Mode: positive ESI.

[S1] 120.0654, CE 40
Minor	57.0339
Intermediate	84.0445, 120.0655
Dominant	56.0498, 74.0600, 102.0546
C4H10NO3+; most likely C4H9NO3 as [M+H]+. No structure assigned. Likely class: Carboxylic acids and derivatives. Observed at 606 s.
Possible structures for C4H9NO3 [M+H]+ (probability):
- 16% threonine, CC(O)C(N)C(=O)O
- 84% other
Peaks:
- 56.0498 C3H6N+ loss of CH2O2 + H2O
- 74.0600 C3H8NO+ loss of CH2O2
- 84.0445 C4H6NO+ loss of 2 H2O
- 102.0546 C4H8NO2+ loss of H2O
- 120.0655 C4H10NO3+ (precursor)

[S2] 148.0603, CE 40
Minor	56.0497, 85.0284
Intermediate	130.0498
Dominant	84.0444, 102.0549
Level 2: glutamic acid | C5H9NO4 | [M+H]+ | NC(CCC(=O)O)C(=O)O. (Organic acids and derivatives / Carboxylic acids and derivatives). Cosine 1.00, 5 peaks. Observed at 627 s.
Peaks:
- 56.0497 C3H6N+ loss of C2H4O4
- 84.0444 C4H6NO+ loss of CH2O2 + H2O
- 85.0284 C4H5O2+ loss of CH5NO2
- 102.0549 C4H8NO2+ loss of CH2O2
- 130.0498 C5H8NO3+ loss of H2O

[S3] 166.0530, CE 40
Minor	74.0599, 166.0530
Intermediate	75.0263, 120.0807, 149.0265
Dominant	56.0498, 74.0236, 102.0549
[M+H]+, C5H11NO3S, CS(=O)CCC(N)C(=O)O, Methionine sulfoxide [level 2]. Class: Organic acids and derivatives > Carboxylic acids and derivatives. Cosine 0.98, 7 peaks. Observed at 621 s.
Peaks:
- 56.0498 C3H6N+
- 74.0236 C2H4NO2+ loss of C3H8OS
- 74.0599 C3H8NO+ loss of C2H4O2S
- 102.0549 C4H8NO2+ (*CCC(N)C(=O)O)
- 149.0265 C5H9O3S+ loss of NH3
- 166.0530 C5H12NO3S+ (precursor)

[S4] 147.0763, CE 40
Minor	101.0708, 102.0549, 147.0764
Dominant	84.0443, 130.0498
C5H10N2O3, seen as [M+H]+. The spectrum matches Glutamine, N=C(O)CCC(N)C(=O)O (MSI level 2). Class: Organic acids and derivatives / Carboxylic acids and derivatives. Observed at 629 s.
Peaks:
- 84.0443 C4H6NO+ loss of CH5NO2
- 101.0708 C4H9N2O+ loss of CH2O2
- 102.0549 C4H8NO2+ loss of CH3NO
- 130.0498 C5H8NO3+ loss of NH3
- 147.0764 C5H11N2O3+ (precursor)

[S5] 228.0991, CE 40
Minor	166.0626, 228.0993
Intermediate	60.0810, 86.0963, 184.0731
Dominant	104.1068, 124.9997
Ion formula C7H19NO5P+; adduct and structure open. Observed at 598 s.
Peaks:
- 60.0810 C3H10N+
- 86.0963 C5H12N+
- 104.1068 C5H14NO+
- 124.9997 C2H6O4P+
- 184.0731 C5H15NO4P+ loss of C2H4O
- 228.0993 C7H19NO5P+ (precursor)

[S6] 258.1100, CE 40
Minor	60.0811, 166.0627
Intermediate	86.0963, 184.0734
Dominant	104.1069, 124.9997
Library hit: Glycero-3-phosphocholine; C8H20NO6P; [M+H]+; OCC(O)COP(=O)([O-])OCC[N+](C)(C)C. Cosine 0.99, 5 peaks. Observed at 634 s.
Peaks:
- 60.0811 C3H10N+
- 86.0963 C5H12N+
- 104.1069 C5H14NO+
- 124.9997 C2H6O4P+
- 184.0734 C5H15NO4P+ loss of C3H6O2

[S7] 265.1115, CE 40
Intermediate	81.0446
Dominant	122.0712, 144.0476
Ion formula C12H17N4OS+; adduct and structure open. Observed at 626 s.
Peaks:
- 81.0446 C4H5N2+
- 122.0712 C6H8N3+
- 144.0476 C6H10NOS+

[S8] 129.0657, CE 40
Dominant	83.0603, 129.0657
Ion formula C5H9N2O2+; adduct and structure open. Likely class: Carboxylic acids and derivatives. Observed at 606 s.
Peaks:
- 83.0603 C4H7N2+ loss of CH2O2
- 129.0657 C5H9N2O2+ (precursor)

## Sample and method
Organism or sample type: Mus musculus
Mass spectrometer: Thermo Q Exactive Orbitrap
Preparation in this study: Organoids washed in PBS, flash-frozen; extracted with 80% methanol and freeze-thaw, speedvac dried, resuspended in 80% acetonitrile; HILIC (XBridge BEH Amide) Q Exactive Orbitrap, polarity switching, m/z 60-900, data-dependent MS2.
Study design: Mouse embryonic stem cell derived eye organoids were analysed by LC-MS/MS without isotopic labeling to document the natural abundance of isotopic carbons in metabolites. Three biologically independent samples were collected with no treatment.
Genotype: wild type
Strain: Rx-GFP knock-in EB5 embryonic stem cell line
Extract: 80% methanol
Material: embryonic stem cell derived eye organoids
Treatment: none (no isotopic labeling)
Dataset: Natural abundance of isotopic metabolite detection in mouse eye orgnaoids.
